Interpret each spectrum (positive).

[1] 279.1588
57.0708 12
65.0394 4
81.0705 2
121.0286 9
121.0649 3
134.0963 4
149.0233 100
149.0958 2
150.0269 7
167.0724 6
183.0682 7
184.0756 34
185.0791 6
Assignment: Unassigned. Observed at 212 s.

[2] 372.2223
55.0550 2
59.0612 5
73.0291 100 C3H5O2+
89.0602 75 C4H9O2+
100.1123 11
105.0703 2
133.0860 45 C6H13O3+
147.0653 2
177.1115 12 C8H17O4+
205.1067 3
221.1380 2
239.1490 3
327.2009 41
328.2041 7
355.1956 37
355.2376 2
356.1981 6
372.2240 13 C15H34NO9+ precursor
Assignment: C15H34NO9+; most likely C15H30O9 as [M+NH4]+. No structure assigned. Class: Carboxylic acids and derivatives. (p = 0.97). Observed at 214 s.
Possible structures for C15H30O9 [M+NH4]+ (probability): O=COCCOCCOCCOCCOCCOCCOCCO (in silico), p=22%; O=C(O)CCOCCOCCOCCOCCOCCOCCO, p=5%; not listed, p=73%

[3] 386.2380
55.0552 2
59.0613 6
59.9747 2
69.0342 23 C4H5O+
86.0970 3
87.0446 25 C4H7O2+
89.0602 100 C4H9O2+
90.0632 4
99.0443 3
100.1124 17
104.8906 2
113.0601 32 C6H9O2+
133.0859 28 C6H13O3+
177.1121 13 C8H17O4+
178.1159 3
219.1245 3
235.2651 2
351.2034 22
352.2043 2
369.2120 9 C16H33O9+ loss of NH3
Assignment: C16H36NO9+; most likely C16H32O9 as [M+NH4]+. No structure assigned. (p = 0.95). Observed at 216 s.

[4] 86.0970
69.0706 10 C5H9+ loss of NH3
70.0658 1 C4H8N+ loss of CH4
86.0970 100 C5H12N+ precursor
Assignment: The ion is C5H12N+. (p = 0.91). Observed at 217 s.

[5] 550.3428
57.0345 10
87.0447 10 C4H7O2+
89.0602 100 C4H9O2+
90.0637 2
101.0601 8
133.0859 66 C6H13O3+
145.0858 11
177.1127 8 C8H17O4+
189.1118 2
533.3165 45 C23H49O13+ loss of NH3
534.3220 9
550.3437 48 C23H52NO13+ precursor
Assignment: Level 3: related to the [M+NH4]+ ion of dodecaethylene glycol, OCCOCCOCCOCCOCCOCCOCCOCCOCCOCCOCCOCCO, with -CH2 (-14.0157 Da). That gives C23H48O13 ([M+NH4]+). Suggests one CH2 fewer (demethylated form or lower homolog). The formula is firmer than the structure. Observed at 220 s.

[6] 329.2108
55.0551 13 C4H7+
57.0707 13 C4H9+
59.0611 15
67.0550 47 C5H7+
71.0499 13 C4H7O+
71.0860 13 C5H11+
79.0550 17 C6H7+
81.0704 42 C6H9+
83.0862 9 C6H11+
85.0652 12 C5H9O+
91.0547 40 C7H7+
93.0703 34 C7H9+
95.0861 20 C7H11+
97.0653 38 C6H9O+
98.9843 65
100.1126 62
105.0702 37 C8H9+
107.0496 14 C7H7O+
107.0858 100 C8H11+
108.0891 9
109.0654 20 C7H9O+
109.1014 92 C8H13+
123.0441 9 C7H7O2+
123.1173 14 C9H15+
125.0964 14 C8H13O+
135.0442 18 C8H7O2+
150.9497 9
151.1120 61 C10H15O+
181.1218 10 C11H17O2+
193.1224 62 C12H17O2+
194.1261 17
205.1221 67 C13H17O2+
207.1015 37 C12H15O3+
259.1708 10
271.1695 12 C18H23O2+ loss of C3H6O
313.2157 61
Assignment: The ion is C21H29O3+. (p = 0.98). Observed at 221 s.

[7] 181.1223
53.0395 5 C4H5+
55.0188 7 C3H3O+
55.0550 20 C4H7+
55.9463 7
56.9656 21
57.0343 6 C3H5O+
57.0708 52 C4H9+
67.0551 22 C5H7+
69.0706 9 C5H9+
70.0659 8
79.0549 22 C6H7+
80.0501 68
81.0341 7 C5H5O+
81.0704 22 C6H9+
83.0497 48 C5H7O+ loss of C6H10O
91.0547 20 C7H7+ loss of C4H10O2
93.0704 20 C7H9+ loss of C4H8O2
95.0496 29 C6H7O+ loss of C5H10O
95.0858 9 C7H11+ loss of C4H6O2
97.0651 42 C6H9O+ loss of C5H8O
101.0792 19
105.0704 5 C8H9+ loss of C3H8O2
107.0859 19 C8H11+ loss of C3H6O2
111.9686 7
121.0648 5 C8H9O+ loss of C3H8O
121.1015 28 C9H13+ loss of C2H4O2
125.0599 100 C7H9O2+ loss of C4H8
126.0633 6
126.1279 6
129.9794 5
135.0801 6 C9H11O+ loss of C2H6O
136.0756 5
139.0757 6 C8H11O2+ loss of C3H6
145.1019 5 C11H13+ loss of 2 H2O
163.1118 79 C11H15O+ loss of H2O
181.1224 57 C11H17O2+ precursor
Assignment: C11H17O2+; most likely C11H16O2 as [M+H]+. No structure assigned. (p = 0.91). Observed at 222 s.

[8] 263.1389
56.0504 19 C3H6N+
58.0660 32 C3H8N+
67.0549 3
82.0656 3
91.0548 3
95.0496 4
108.0810 8 C7H10N+
110.0605 3
197.1065 8
245.1282 100 C14H17N2O2+ loss of H2O
246.1316 14
Assignment: The ion is C14H19N2O3+. (p = 0.95). Observed at 225 s.

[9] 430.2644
59.0612 6
69.0342 15 C4H5O+
73.0290 3
87.0445 25 C4H7O2+
89.0602 100 C4H9O2+
90.0633 3
100.1124 12
113.0599 35 C6H9O2+
133.0859 54 C6H13O3+
177.1125 11 C8H17O4+
221.1384 5 C10H21O5+
309.1896 5
395.2273 53 C18H35O9+ loss of H2O + NH3
396.2311 7
413.2374 16
414.2425 3
430.2652 32 C18H40NO10+ precursor
Assignment: C18H40NO10+; most likely C18H36O10 as [M+NH4]+. No structure assigned. (p = 0.94). Observed at 240 s.
Possible structures for C18H36O10 [M+NH4]+ (probability): O=C(O)CCCOCCOCCOCCOCCOCCOCCOCCO (in silico), p=8%; COC(=O)CCOCCOCCOCCOCCOCCOCCOCCO, p=8%; O=CCOCCOCCOCCOCCOCCOCCOCCOCCO (in silico), p=4%; not listed, p=80%

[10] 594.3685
57.0343 8 C3H5O+
87.0446 11 C4H7O2+
89.0602 100 C4H9O2+
99.0444 2
101.0603 10 C5H9O2+
133.0859 65 C6H13O3+
145.0860 4 C7H13O3+
177.1120 13 C8H17O4+
403.1064 2
521.4156 2
577.3427 41 C25H53O14+ loss of NH3
578.3453 10
594.3705 52 C25H56NO14+ precursor
Assignment: C25H56NO14+; most likely C25H52O14 as [M+NH4]+. No structure assigned. Class: Glycerolipids. (p = 0.94). Observed at 241 s.
Possible structures for C25H52O14 [M+NH4]+ (probability): OCCOCCOCCOCCOCCOCCOCC(O)COCCOCCOCCOCCOCCO (in silico), p=7%; OCCOCCOCCOCCOCCOCCOCCOCCOCCOCCOCCOCC(O)CO (in silico), p=5%; COC(O)COCCOCCOCCOCCOCCOCCOCCOCCOCCOCCOCCO, p=4%; OCCOCCOCCOCCOCCOCCOCCOCC(O)COCCOCCOCCOCCO (in silico), p=3%; not listed, p=81%

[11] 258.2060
55.0550 5 C4H7+
56.0503 1
57.0706 1
60.0450 3 C2H6NO+
62.0608 2 C2H8NO+
67.0550 6 C5H7+
69.0453 1
69.0706 12 C5H9+
70.0659 1
71.0498 1
72.0451 4 C3H6NO+
72.0815 1
74.0607 3 C3H8NO+
79.0547 4 C6H7+
81.0706 8 C6H9+
82.0658 1
88.0762 1
91.0545 2 C7H7+
93.0703 3 C7H9+
95.0860 8 C7H11+
97.0650 1
100.0761 7 C5H10NO+
105.0700 2 C8H9+
107.0857 4 C8H11+
114.0550 1
114.0918 1
115.0549 1
121.0656 1
123.1172 1
128.1073 1
198.1851 34 C12H24NO+ loss of C2H4O2
199.1886 4
205.1214 1
218.1513 2
223.1328 4
258.2061 100 C14H28NO3+ precursor
Assignment: The ion is C14H28NO3+. (p = 0.99). Observed at 243 s.

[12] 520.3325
87.0446 9 C4H7O2+
89.0602 100 C4H9O2+
90.0635 6
131.0703 2 C6H11O3+
133.0859 44 C6H13O3+
134.0892 4
177.1120 9 C8H17O4+
503.3059 36 C22H47O12+ loss of NH3
504.3093 13
505.3131 2
520.3322 54 C22H50NO12+ precursor
Assignment: [M+NH4]+, C22H46O12, C(COCCO)OCCOCCOCCOCCOCCOCCOCCOCCOCCO, undecaethylene glycol [level 2]. Class: Organic oxygen compounds / Organooxygen compounds. Observed at 248 s.

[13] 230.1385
53.0395 10 C4H5+
55.0551 2
56.0503 3
57.0708 3
67.0549 3
71.0498 23 C4H7O+
77.0393 2
79.0548 2
81.0704 2
86.0970 44 C5H12N+
91.0548 2
93.0705 3
95.0496 31 C6H7O+
99.0444 100 C5H7O2+
100.0478 6
105.0451 8
105.0704 2
109.0649 2
125.0964 2
132.1019 23 C6H14NO2+ loss of C5H6O2
141.0004 30
145.1002 2
158.0269 47
159.0920 2
167.1069 2
174.0535 2
184.1329 6 C10H18NO2+ loss of CH2O2
187.0859 5
195.1375 2
213.1117 6 C11H17O4+ loss of NH3
214.0896 26
Assignment: C11H20NO4+; most likely C11H19NO4 as [M+H]+. No structure assigned. Class: Carboxylic acids and derivatives. (p = 0.91). Observed at 250 s.
Possible structures for C11H19NO4 [M+H]+ (probability): 4-methyl-2-(4-oxopentanoylamino)pentanoic acid, CC(=O)CCC(=O)NC(CC(C)C)C(=O)O, p=35%; not listed, p=65%

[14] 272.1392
55.0550 1 C4H7+
57.0708 1
69.0341 1 C4H5O+
70.0657 3 C4H8N+
71.0499 1 C4H7O+
79.0543 1
81.0704 1 C6H9+
86.0604 1 C4H8NO+
87.0448 5 C4H7O2+
91.0542 2 C7H7+
93.0702 1 C7H9+
95.0494 1
95.0857 2 C7H11+
98.0607 4 C5H8NO+
100.1125 4
105.0705 1 C8H9+
107.0856 1
111.0808 1
115.0545 3 C9H7+
117.0701 2 C9H9+
119.0858 1 C9H11+
121.1018 1
128.0622 1
142.0651 2 C10H8N+
143.0726 1
144.0807 17 C10H10N+
145.0842 1
169.0759 16 C11H9N2+
170.0788 1
186.1022 3 C11H12N3+ loss of C4H6O2
203.9543 1
218.8143 1
218.8338 1
237.1254 1
254.1299 1 C15H16N3O+ loss of H2O
272.1391 100 C15H18N3O2+ precursor
Assignment: Ion formula probably C15H18N3O2+. (p = 0.70). Observed at 251 s.

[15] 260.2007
55.0550 6 C4H7+
56.9655 2
67.0549 2 C5H7+
69.0339 1 C4H5O+
69.0704 6 C5H9+
70.0657 5 C4H8N+
79.0547 2 C6H7+
81.0703 2 C6H9+
83.0860 5 C6H11+
91.0546 3 C7H7+
93.0703 1 C7H9+
95.0496 1 C6H7O+
95.0861 1 C7H11+
105.0701 2 C8H9+
107.0496 9 C7H7O+
107.0861 1 C8H11+
115.0547 1 C9H7+
117.0700 5 C9H9+
121.0652 1 C8H9O+
131.0486 1 C9H7O+
131.0859 1 C10H11+
133.0647 3 C9H9O+
145.0650 11 C10H9O+
147.0802 5 C10H11O+
158.0725 2 C11H10O+•
159.0808 4 C11H11O+
161.0958 14 C11H13O+ loss of C6H13N
173.0963 6 C12H13O+ loss of C5H13N
187.1112 2 C13H15O+ loss of C4H11N
218.1522 2
229.1586 13 C16H21O+ loss of CH5N
230.1616 2
243.1019 2
260.2007 100 C17H26NO+ precursor
Assignment: C17H26NO+; most likely C17H25NO as [M+H]+. No structure assigned. (p = 0.94). Observed at 261 s.

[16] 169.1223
55.0188 7 C3H3O+
55.0551 83 C4H7+
55.9352 9
57.0344 8 C3H5O+
57.0709 32 C4H9+
67.0550 32 C5H7+
69.0705 29 C5H9+
71.0498 8 C4H7O+ loss of C6H10O
79.0550 36 C6H7+ loss of C4H10O2
81.0704 42 C6H9+ loss of C4H8O2
83.0497 6 C5H7O+ loss of C5H10O
83.0861 42 C6H11+ loss of C4H6O2
84.9602 38
86.9930 7
89.0603 16
92.0498 8
93.0578 31
93.0703 34 C7H9+ loss of C3H8O2
95.0496 9 C6H7O+ loss of C4H10O
95.0861 7 C7H11+ loss of C3H6O2
97.1014 35 C7H13+ loss of C3H4O2
100.0249 7
105.0036 14
107.0856 28 C8H11+ loss of C2H6O2
109.1015 64 C8H13+ loss of C2H4O2
110.1049 7
111.0807 100 C7H11O+ loss of C3H6O
124.1122 17
125.0962 30 C8H13O+ loss of C2H4O
127.1118 82 C8H15O+ loss of C2H2O
128.0194 54
128.1070 60
128.9508 9
146.0302 23
146.9617 9
169.1220 17 C10H17O2+ precursor
Assignment: The ion is C10H17O2+. (p = 1.00). Observed at 262 s.

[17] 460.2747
59.0612 4
73.0291 100 C3H5O2+
87.0447 3
89.0602 61 C4H9O2+
90.0637 2
100.1125 8
133.0861 24 C6H13O3+
177.1112 3
415.2529 3
443.2477 8
460.2754 19 C19H42NO11+ precursor
Assignment: C19H42NO11+; most likely C19H38O11 as [M+NH4]+. No structure assigned. Class: Carboxylic acids and derivatives. (p = 0.95). Observed at 268 s.
Possible structures for C19H38O11 [M+NH4]+ (probability): O=COCCOCCOCCOCCOCCOCCOCCOCCOCCO (in silico), p=21%; not listed, p=79%

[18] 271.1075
100.1124 6
165.0883 9
167.0729 6
180.0806 100 C13H10N+ loss of C2H5NO3
181.0840 12
182.0964 12 C13H12N+ loss of C2H3NO3
195.0991 4
208.0756 3 C14H10NO+ loss of CH5NO2
210.0912 44 C14H12NO+ loss of CH3NO2
211.0943 6
253.0971 10 C15H13N2O2+ loss of H2O
254.0807 46
255.0842 8
Assignment: C15H14N2O3, seen as [M+H]+. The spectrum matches 10,11-Dihydro-10,11-dihydroxycarbamazepine, NC(=O)N1c2ccccc2C(O)C(O)c2ccccc21 (MSI level 2). Class: Organoheterocyclic compounds / Benzazepines. Observed at 271 s.

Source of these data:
Organism listed for the study: Water
Material: river water passive sampler extract
Method: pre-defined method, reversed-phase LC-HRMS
Tags: Network
